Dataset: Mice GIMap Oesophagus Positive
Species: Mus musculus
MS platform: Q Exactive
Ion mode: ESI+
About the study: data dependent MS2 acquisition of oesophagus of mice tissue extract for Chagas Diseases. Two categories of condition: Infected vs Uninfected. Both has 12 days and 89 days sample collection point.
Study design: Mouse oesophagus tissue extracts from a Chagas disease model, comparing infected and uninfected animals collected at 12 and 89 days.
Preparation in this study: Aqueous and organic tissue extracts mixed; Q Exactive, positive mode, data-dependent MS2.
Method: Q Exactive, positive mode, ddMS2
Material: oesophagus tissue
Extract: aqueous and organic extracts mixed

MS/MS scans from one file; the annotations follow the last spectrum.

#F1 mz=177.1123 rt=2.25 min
>20%: 57.070 [C4H9+ (C4H8O4 lost)] / 85.065 [C5H9O+ (C3H8O3 lost)]
5-20%: 56.965 / 57.034 [C3H5O+ (C5H12O3 lost)] / 103.075 [C5H11O2+ (C3H6O2 lost)] / 149.012 / 159.102 [C8H15O3+ (H2O lost)]
<5%: 128.951 / 131.001 / 145.028
#F2 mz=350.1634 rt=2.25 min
>20%: 86.006 [C3H4NS+] / 132.011 [C4H6NO2S+] / 212.110 [C11H18NOS+ (C4H10O5 lost)] / 350.163 [precursor]
5-20%: 56.050 [C3H6N+] / 58.995 [C2H3S+] / 67.054 [C5H7+] / 69.070 [C5H9+] / 70.065 [C4H8N+] / 76.022 [C2H6NS+] / 86.096 [C5H12N+] / 91.054 [C7H7+] / 93.070 [C7H9+] / 97.011 [C5H5S+] / 109.101 [C8H13+] / 120.081 [C8H10N+] / 154.123 [C9H16NO+ (C6H12O5S lost)] / 230.121 [C11H20NO2S+ (C4H8O4 lost)] / 258.116 [C12H20NO3S+ (C3H8O3 lost)] / 332.152 [C15H26NO5S+ (H2O lost)]
<5%: 79.054 [C6H7+] / 84.081 [C5H10N+] / 85.011 [C4H5S+] / 95.085 [C7H11+] / 116.071 [C5H10NO2+] / 119.085 [C9H11+] / 137.096 [C9H13O+] / 195.084
#F3 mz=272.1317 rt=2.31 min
>20%: 93.070 [C7H9+ (C6H13NO3S lost)] / 107.086 [C8H11+ (C5H11NO3S lost)] / 133.101 [C10H13+ (C3H9NO3S lost)] / 272.132 [precursor]
5-20%: 58.995 [C2H3S+] / 71.049 [C4H7O+] / 81.070 [C6H9+ (C7H13NO3S lost)] / 85.028 [C4H5O2+ (C9H17NOS lost)] / 86.006 [C3H4NS+ (C10H18O3 lost)] / 91.054 [C7H7+ (C6H15NO3S lost)] / 105.070 [C8H9+ (C5H13NO3S lost)] / 109.101 [C8H13+ (C5H9NO3S lost)] / 125.042 [C7H9S+ (C6H13NO3 lost)] / 125.096 [C8H13O+ (C5H9NO2S lost)] / 132.011 [C4H6NO2S+ (C9H16O lost)] / 151.112 [C10H15O+ (C3H7NO2S lost)] / 214.090 [C10H16NO2S+ (C3H6O lost)]
<5%: 56.050 / 67.054 [C5H7+] / 76.022 / 79.054 / 95.049 / 110.097 [C7H12N+ (C6H10O3S lost)] / 149.096 / 160.042 [C6H10NO2S+ (C7H12O lost)] / 165.073 / 168.138 / 254.121 [C13H20NO2S+ (H2O lost)]
#F4 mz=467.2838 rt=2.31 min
>20%: 70.065 [C4H8N+] / 86.096 [C5H12N+] / 142.048 [C4H9NNaO3+] / 354.200 [C15H29N3NaO5+ (C6H11NO lost)] / 467.284 [precursor]
5-20%: 72.081 [C4H10N+] / 84.081 [C5H10N+] / 110.071 [C5H8N3+] / 120.081 [C8H10N+] / 129.102 [C6H13N2O+] / 310.174 [C13H25N3NaO4+ (C8H15NO2 lost)]
<5%: 55.055 [C4H7+] / 56.050 [C3H6N+] / 60.045 [C2H6NO+] / 71.069 / 73.084 / 84.045 [C4H6NO+] / 87.055 [C3H7N2O+] / 87.100 / 124.037 [C4H7NNaO2+] / 150.052 [C6H9NNaO2+] / 169.097 [C8H13N2O2+] / 187.108 [C8H15N2O3+] / 253.152 [C11H22N2NaO3+] / 292.199 [C14H27N3NaO2+ (C7H13NO4 lost)] / 308.194 [C14H27N3NaO3+ (C7H13NO3 lost)] / 336.190 [C15H27N3NaO4+ (C6H13NO2 lost)] / 359.720
#F5 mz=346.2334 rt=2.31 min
>20%: 72.081 [C4H10N+] / 74.060 [C3H8NO+] / 86.096 [C5H12N+] / 128.107 [C7H14NO+] / 146.118 [C7H16NO2+] / 173.128 [C8H17N2O2+ (C8H15NO3 lost)] / 201.123 [C9H17N2O3+ (C7H15NO2 lost)] / 247.165 [C11H23N2O4+ (C5H9NO lost)]
5-20%: 55.055 [C4H7+] / 56.050 [C3H6N+] / 70.065 [C4H8N+] / 187.144 [C9H19N2O2+ (C7H13NO3 lost)] / 328.223 [C16H30N3O4+ (H2O lost)]
<5%: 58.065 / 84.044 [C4H6NO+] / 101.071 / 138.091 [C8H12NO+] / 346.232 [precursor]
#F6 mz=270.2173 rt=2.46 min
>20%: 210.185 [C13H24NO+ (CH4N2O lost)] / 227.212 [C13H27N2O+ (HNCO lost)]
5-20%: 56.050 [C3H6N+] / 67.054 [C5H7+] / 81.070 [C6H9+ (C8H19N3O2 lost)] / 95.086 [C7H11+ (C7H17N3O2 lost)]
<5%: 55.055 [C4H7+] / 69.070 [C5H9+] / 83.085 / 93.070 / 109.101 [C8H13+ (C6H15N3O2 lost)] / 253.191
#F7 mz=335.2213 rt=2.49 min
>20%: 55.055 [C4H7+] / 79.054 [C6H7+] / 81.034 / 83.049 [C5H7O+] / 91.054 [C7H7+] / 101.060 [C5H9O2+] / 111.044 [C6H7O2+] / 119.086 [C9H11+] / 121.065 [C8H9O+] / 129.055 [C6H9O3+] / 147.080 [C10H11O+ (C10H20O3 lost)] / 181.086 [C10H13O3+ (C10H18O lost)] / 317.211 [C20H29O3+ (H2O lost)] / 335.221 [precursor]
5-20%: 59.049 / 67.054 [C5H7+] / 81.070 [C6H9+] / 93.070 [C7H9+] / 105.070 [C8H9+] / 107.085 [C8H11+] / 117.070 [C9H9+] / 131.086 [C10H11+] / 147.065 [C6H11O4+ (C14H20 lost)] / 173.133 / 189.164 / 191.143 / 193.086 / 299.201 [C20H27O2+ (2 H2O lost)]
#F8 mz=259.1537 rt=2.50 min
>20%: 55.055 [C4H7+] / 57.034 [C3H5O+] / 79.054 [C6H7+ (C7H16O5 lost)] / 83.086 [C6H11+ (C7H12O5 lost)] / 97.101 [C7H13+ (C6H10O5 lost)] / 107.086 [C8H11+ (C5H12O5 lost)] / 125.096 [C8H13O+ (C5H10O4 lost)] / 171.102 [C9H15O3+ (C4H8O2 lost)] / 189.112 [C9H17O4+ (C4H6O lost)] / 203.128 [C10H19O4+ (C3H4O lost)] / 259.154 [precursor]
5-20%: 67.054 [C5H7+ (C8H16O5 lost)] / 69.033 [C4H5O+ (C9H18O4 lost)] / 69.070 [C5H9+ (C8H14O5 lost)] / 81.070 [C6H9+ (C7H14O5 lost)] / 83.049 [C5H7O+ (C8H16O4 lost)] / 91.054 [C7H7+ (C6H16O5 lost)] / 93.070 [C7H9+ (C6H14O5 lost)] / 135.081 [C9H11O+ (C4H12O4 lost)] / 153.091 [C9H13O2+ (C4H10O3 lost)] / 185.117 [C10H17O3+ (C3H6O2 lost)]
#F9 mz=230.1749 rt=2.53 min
>20%: 212.165 [C12H22NO2+ (H2O lost)]
5-20%: 55.055 [C4H7+ (C8H17NO3 lost)] / 67.054 [C5H7+ (C7H17NO3 lost)] / 69.070 [C5H9+ (C7H15NO3 lost)] / 79.054 [C6H7+ (C6H17NO3 lost)] / 81.070 [C6H9+ (C6H15NO3 lost)] / 83.086 [C6H11+ (C6H13NO3 lost)] / 93.070 [C7H9+ (C5H15NO3 lost)] / 95.086 [C7H11+ (C5H13NO3 lost)] / 97.065 [C6H9O+ (C6H15NO2 lost)] / 107.086 [C8H11+ (C4H13NO3 lost)] / 149.132 / 166.159 / 167.143 [C11H19O+ (CH5NO2 lost)] / 184.169 / 194.154 [C12H20NO+ (2 H2O lost)]
<5%: 57.070 [C4H9+ (C8H15NO3 lost)] / 100.076 [C5H10NO+ (C7H14O2 lost)] / 109.101 [C8H13+ (C4H11NO3 lost)] / 111.080 [C7H11O+ (C5H13NO2 lost)] / 121.101
#F10 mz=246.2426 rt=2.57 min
>20%: 246.243 [precursor]
5-20%: 57.070 [C4H9+ (C10H23NO2 lost)] / 70.065 / 88.076 / 106.086 / 154.122 / 228.187 / 228.233 [C14H30NO+ (H2O lost)]
<5%: 55.055 [C4H7+ (C10H25NO2 lost)] / 56.965 / 58.995 / 67.054 [C5H7+ (C9H25NO2 lost)] / 69.070 [C5H9+ (C9H23NO2 lost)] / 71.085 [C5H11+ (C9H21NO2 lost)] / 72.081 / 81.070 [C6H9+ (C8H23NO2 lost)] / 86.096 / 87.100 / 95.086 [C7H11+ (C7H21NO2 lost)] / 96.089 / 102.091 / 121.101 [C9H13+ (C5H19NO2 lost)] / 142.123 / 173.027 / 182.181 / 205.099 / 205.132 / 228.105
#F11 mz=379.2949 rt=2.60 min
>20%: 67.054 [C5H7+] / 72.081 [C4H10N+] / 81.070 [C6H9+] / 344.258 [C22H34NO2+ (H2O + NH3 lost)] / 361.285 [C22H37N2O2+ (H2O lost)] / 379.295 [precursor]
5-20%: 55.055 [C4H7+] / 69.070 [C5H9+] / 79.054 [C6H7+] / 91.054 [C7H7+] / 93.070 [C7H9+] / 95.086 [C7H11+] / 105.070 [C8H9+] / 109.065 [C7H9O+] / 109.101 [C8H13+] / 119.086 [C9H11+] / 129.070 [C10H9+] / 137.060 [C8H9O2+] / 147.080 [C10H11O+] / 151.076 [C9H11O2+] / 163.075 [C10H11O2+] / 175.076 [C11H11O2+] / 245.190 [C17H25O+ (C5H14N2O2 lost)] / 273.185 / 290.211 [C18H28NO2+ (C4H11NO lost)]
<5%: 135.080 [C9H11O+] / 143.086 [C11H11+] / 161.096 [C11H13O+]
#F12 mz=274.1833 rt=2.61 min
>20%: 55.055 [C4H7+] / 67.054 [C5H7+] / 69.070 [C5H9+] / 81.070 [C6H9+ (C8H19NO2S lost)] / 95.086 [C7H11+ (C7H17NO2S lost)] / 119.085 [C9H11+ (C5H17NO2S lost)] / 137.133 [C10H17+ (C4H11NO2S lost)] / 161.132 [C12H17+ (C2H11NO2S lost)] / 179.143 [C12H19O+ (C2H9NOS lost)] / 228.048 / 257.157 [C14H25O2S+ (NH3 lost)] / 274.183 [precursor]
5-20%: 71.049 [C4H7O+] / 79.055 [C6H7+ (C8H21NO2S lost)] / 83.086 [C6H11+ (C8H17NO2S lost)] / 91.054 [C7H7+ (C7H21NO2S lost)] / 93.070 [C7H9+ (C7H19NO2S lost)] / 105.070 [C8H9+ (C6H19NO2S lost)] / 133.101 [C10H13+ (C4H15NO2S lost)] / 135.117 [C10H15+ (C4H13NO2S lost)] / 197.154 [C12H21O2+ (C2H7NS lost)]
<5%: 70.065 [C4H8N+] / 107.085 [C8H11+ (C6H17NO2S lost)] / 109.101 [C8H13+ (C6H15NO2S lost)] / 121.101 [C9H13+ (C5H15NO2S lost)] / 182.061 / 194.061 / 256.043
#F13 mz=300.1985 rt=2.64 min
>20%: 67.054 [C5H7+] / 69.070 [C5H9+] / 79.054 [C6H7+] / 81.070 [C6H9+] / 93.070 [C7H9+] / 95.086 [C7H11+] / 107.086 [C8H11+ (C8H19NO2S lost)] / 121.101 [C9H13+ (C7H17NO2S lost)] / 163.148 [C12H19+ (C4H11NO2S lost)] / 283.173 [C16H27O2S+ (NH3 lost)]
5-20%: 55.055 [C4H7+] / 83.049 [C5H7O+] / 91.054 [C7H7+] / 97.065 [C6H9O+] / 105.070 [C8H9+ (C8H21NO2S lost)] / 109.101 [C8H13+ (C8H17NO2S lost)] / 121.065 [C8H9O+ (C8H21NOS lost)] / 123.117 [C9H15+ (C7H15NO2S lost)] / 131.086 [C10H11+ (C6H19NO2S lost)] / 135.080 [C9H11O+ (C7H19NOS lost)] / 139.075 [C8H11O2+ (C8H19NS lost)] / 153.091 [C9H13O2+ (C7H17NS lost)] / 161.132 [C12H17+ (C4H13NO2S lost)] / 177.164 [C13H21+ (C3H9NO2S lost)] / 187.148 [C14H19+ (C2H11NO2S lost)] / 205.159 [C14H21O+ (C2H9NOS lost)] / 223.170 [C14H23O2+ (C2H7NS lost)] / 300.201 [precursor]
#F14 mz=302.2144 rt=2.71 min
>20%: 55.055 [C4H7+] / 67.054 [C5H7+] / 69.070 [C5H9+] / 81.070 [C6H9+] / 83.085 [C6H11+] / 91.054 [C7H7+] / 93.070 [C7H9+] / 95.086 [C7H11+] / 107.085 [C8H11+ (C8H21NO2S lost)] / 109.101 [C8H13+ (C8H19NO2S lost)] / 119.086 [C9H11+ (C7H21NO2S lost)] / 123.117 [C9H15+ (C7H17NO2S lost)] / 133.101 [C10H13+ (C6H19NO2S lost)] / 165.164 [C12H21+ (C4H11NO2S lost)] / 189.164 [C14H21+ (C2H11NO2S lost)] / 207.175 [C14H23O+ (C2H9NOS lost)] / 285.189 [C16H29O2S+ (NH3 lost)] / 302.216 [precursor]
5-20%: 57.070 [C4H9+] / 79.054 [C6H7+] / 97.101 [C7H13+] / 105.070 [C8H9+ (C8H23NO2S lost)] / 121.101 [C9H13+ (C7H19NO2S lost)] / 137.096 [C9H13O+ (C7H19NOS lost)] / 147.117 [C11H15+ (C5H17NO2S lost)] / 166.995 / 173.006 / 182.990
#F15 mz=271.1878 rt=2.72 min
>20%: 271.188 [precursor]
5-20%: 67.054 [C5H7+] / 69.070 [C5H9+] / 81.070 [C6H9+ (C7H19NaO4 lost)] / 95.086 [C7H11+ (C6H17NaO4 lost)]
<5%: 55.055 [C4H7+] / 57.070 [C4H9+] / 71.049 [C4H7O+] / 71.085 [C5H11+] / 79.054 [C6H7+ (C7H21NaO4 lost)] / 83.085 [C6H11+ (C7H17NaO4 lost)] / 91.054 [C7H7+ (C6H21NaO4 lost)] / 93.070 [C7H9+ (C6H19NaO4 lost)] / 97.101 [C7H13+ (C6H15NaO4 lost)] / 105.070 [C8H9+ (C5H19NaO4 lost)] / 107.086 [C8H11+ (C5H17NaO4 lost)] / 109.101 [C8H13+ (C5H15NaO4 lost)] / 111.117 [C8H15+ (C5H13NaO4 lost)] / 119.086 [C9H11+ (C4H17NaO4 lost)] / 121.101 [C9H13+ (C4H15NaO4 lost)] / 123.117 [C9H15+ (C4H13NaO4 lost)] / 133.101 [C10H13+ (C3H15NaO4 lost)] / 137.133 [C10H17+ (C3H11NaO4 lost)] / 147.117 [C11H15+ (C2H13NaO4 lost)] / 155.143 [C10H19O+ (C3H9NaO3 lost)] / 217.194 / 225.220 / 235.206
#F16 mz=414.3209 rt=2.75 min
>20%: 85.028 [C4H5O2+] / 414.321 [precursor]
5-20%: 60.081 [C3H10N+] / 95.085 [C7H11+]
<5%: 67.054 / 69.070 / 81.070 [C6H9+] / 144.102 / 145.049
#F17 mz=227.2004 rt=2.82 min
>20%: 55.055 [C4H7+ (C10H20O2 lost)] / 57.070 [C4H9+ (C10H18O2 lost)] / 67.054 [C5H7+ (C9H20O2 lost)] / 69.070 [C5H9+ (C9H18O2 lost)] / 71.086 [C5H11+ (C9H16O2 lost)] / 79.054 [C6H7+ (C8H20O2 lost)] / 81.070 [C6H9+ (C8H18O2 lost)] / 83.086 [C6H11+ (C8H16O2 lost)] / 93.070 [C7H9+ (C7H18O2 lost)] / 95.086 [C7H11+ (C7H16O2 lost)] / 97.065 [C6H9O+ (C8H18O lost)] / 97.101 [C7H13+ (C7H14O2 lost)] / 107.086 [C8H11+ (C6H16O2 lost)] / 109.101 [C8H13+ (C6H14O2 lost)] / 121.101 [C9H13+ (C5H14O2 lost)] / 135.117 / 149.133 [C11H17+ (C3H10O2 lost)] / 191.179 [C14H23+ (2 H2O lost)] / 209.190 [C14H25O+ (H2O lost)]
5-20%: 85.065 [C5H9O+ (C9H18O lost)] / 85.101 [C6H13+ (C8H14O2 lost)] / 91.054 [C7H7+ (C7H20O2 lost)] / 111.080 [C7H11O+ (C7H16O lost)] / 111.117 [C8H15+ (C6H12O2 lost)] / 123.117 [C9H15+ (C5H12O2 lost)] / 125.096 [C8H13O+ (C6H14O lost)] / 139.112 [C9H15O+ (C5H12O lost)] / 153.128 [C10H17O+ (C4H10O lost)]
#F18 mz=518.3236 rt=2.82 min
>20%: 86.096 [C5H12N+] / 104.107 [C5H14NO+] / 125.000 / 184.073
5-20%: 60.081 [C3H10N+] / 71.073 / 518.324 [precursor]
<5%: 98.984 / 500.313
#F19 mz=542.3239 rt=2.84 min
>20%: 86.096 [C5H12N+] / 104.107 [C5H14NO+] / 125.000 / 184.073 / 542.323 [precursor]
5-20%: 60.081 [C3H10N+] / 67.054 [C5H7+] / 69.070 [C5H9+] / 71.073 / 81.070 [C6H9+] / 95.086 [C7H11+] / 146.982 [C2H5NaO4P+] / 483.248 [C23H41NaO7P+ (C3H9N lost)]
<5%: 55.055 [C4H7+] / 91.054 / 93.070 / 98.984 / 337.274 [C21H37O3+] / 524.314
#F20 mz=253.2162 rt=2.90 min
>20%: 55.055 [C4H7+ (C12H22O2 lost)] / 57.070 [C4H9+ (C12H20O2 lost)] / 67.054 [C5H7+ (C11H22O2 lost)] / 69.070 [C5H9+ (C11H20O2 lost)] / 79.054 [C6H7+ (C10H22O2 lost)] / 81.070 [C6H9+ (C10H20O2 lost)] / 83.086 [C6H11+ (C10H18O2 lost)] / 91.054 [C7H7+ (C9H22O2 lost)] / 93.070 [C7H9+ (C9H20O2 lost)] / 95.086 [C7H11+ (C9H18O2 lost)] / 97.101 [C7H13+ (C9H16O2 lost)] / 105.070 [C8H9+ (C8H20O2 lost)] / 107.086 [C8H11+ (C8H18O2 lost)] / 109.101 [C8H13+ (C8H16O2 lost)] / 111.117 [C8H15+ (C8H14O2 lost)] / 119.086 [C9H11+ (C7H18O2 lost)] / 121.101 [C9H13+ (C7H16O2 lost)] / 123.117 [C9H15+ (C7H14O2 lost)] / 133.101 [C10H13+ (C6H16O2 lost)] / 135.117 [C10H15+ (C6H14O2 lost)] / 147.117 / 161.132 / 177.012 / 197.117 / 217.195 [C16H25+ (2 H2O lost)] / 235.206 [C16H27O+ (H2O lost)]
5-20%: 165.127 [C11H17O+ (C5H12O lost)] / 253.217 [precursor]
#F21 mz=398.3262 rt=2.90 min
>20%: 85.028 [C4H5O2+] / 398.326 [precursor]
5-20%: 60.081 [C3H10N+] / 339.253 [C20H35O4+ (C3H9N lost)]
<5%: 319.195
#F22 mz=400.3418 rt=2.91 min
>20%: 85.028 [C4H5O2+] / 400.342 [precursor]
5-20%: 60.081 [C3H10N+]
<5%: 341.268 [C20H37O4+ (C3H9N lost)]

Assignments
F1 (177.1123): Ion formula C8H17O4+; adduct and structure open.
F2 (350.1634): C15H28NO6S+; most likely C15H27NO6S as [M+H]+. No structure assigned.
Chance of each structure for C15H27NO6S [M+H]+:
O=C(CCCCCCCC1NC(C(=O)O)CS1)OCC(O)CO (in silico) 21%
other 79%
F3 (272.1317): Best ion formula, uncertain: C13H22NO3S+. Another ion of the same compound would help confirm this.
F4 (467.2838): C21H40N4NaO6+; most likely C21H40N4O6 as [M+Na]+. No structure assigned.
F5 (346.2334): C16H32N3O5+; most likely C16H31N3O5 as [M+H]+. No structure assigned. Likely class: Polypeptides.
F6 (270.2173): C14H28N3O2+; most likely C14H27N3O2 as [M+H]+. No structure assigned.
F7 (335.2213): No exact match. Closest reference: a known compound, CCC=CCC(O)C=CC1C(O)CC2OC(=CCCCC(=O)O)CC21 ([M+H]+ 351.2166), shifted by -15.9949 (-O). 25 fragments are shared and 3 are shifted. Likely C20H30O4, observed as [M+H]+. Probably one oxygen fewer (a deoxy form); the site is not known. The formula is firmer than the structure.
F8 (259.1537): C13H23O5+; most likely C13H22O5 as [M+H]+. No structure assigned. Likely class: Fatty Acyls.
Chance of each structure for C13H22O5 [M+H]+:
COC(=O)CCCCCCCC(=O)OCC1CO1 (in silico) 5%
9-[(3-methyloxiran-2-yl)methoxy]-9-oxononanoic acid, CC1OC1COC(=O)CCCCCCCC(=O)O 4%
10-(oxiran-2-ylmethoxy)-10-oxodecanoic acid, O=C(O)CCCCCCCCC(=O)OCC1CO1 3%
other 88%
F9 (230.1749): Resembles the [M+H]+ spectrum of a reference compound (CCCC(C)CC(CN)CC(=O)O, m/z 188.1645); the precursor differs by +C2H2O. (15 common, 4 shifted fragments) Likely C12H23NO3, observed as [M+H]+. The link is tentative.
F10 (246.2426): Ion formula C14H32NO2+; adduct and structure open.
F11 (379.2949): C22H39N2O3+; most likely C22H38N2O3 as [M+H]+. No structure assigned.
F12 (274.1833): Ion formula C14H28NO2S+; adduct and structure open.
F13 (300.1985): Ion formula C16H30NO2S+; adduct and structure open.
F14 (302.2144): Best ion formula, uncertain: C16H32NO2S+.
F15 (271.1878): C13H28NaO4+; most likely C13H28O4 as [M+Na]+. No structure assigned. Likely class: Organooxygen compounds. Another ion of the same compound would help confirm this.
F16 (414.3209): Lipid: CAR 16:1;O (C23H43NO5, [M+H]+).
F17 (227.2004): Ion formula C14H27O2+; adduct and structure open.
F18 (518.3236): Ion formula C24H50NNaO7P+; adduct and structure open. Likely class: Glycerophospholipids. Another ion of the same compound would help confirm this.
F19 (542.3239): Ion formula C26H50NNaO7P+; adduct and structure open. Another ion of the same compound would help confirm this.
F20 (253.2162): Ion formula C16H29O2+; adduct and structure open. Likely class: Fatty Acyls.
F21 (398.3262): acylcarnitine; CAR 16:1; C23H43NO4; [M+H]+.
F22 (400.3418): Ion formula C23H46NO4+; adduct and structure open. Likely class: Fatty Acyls.
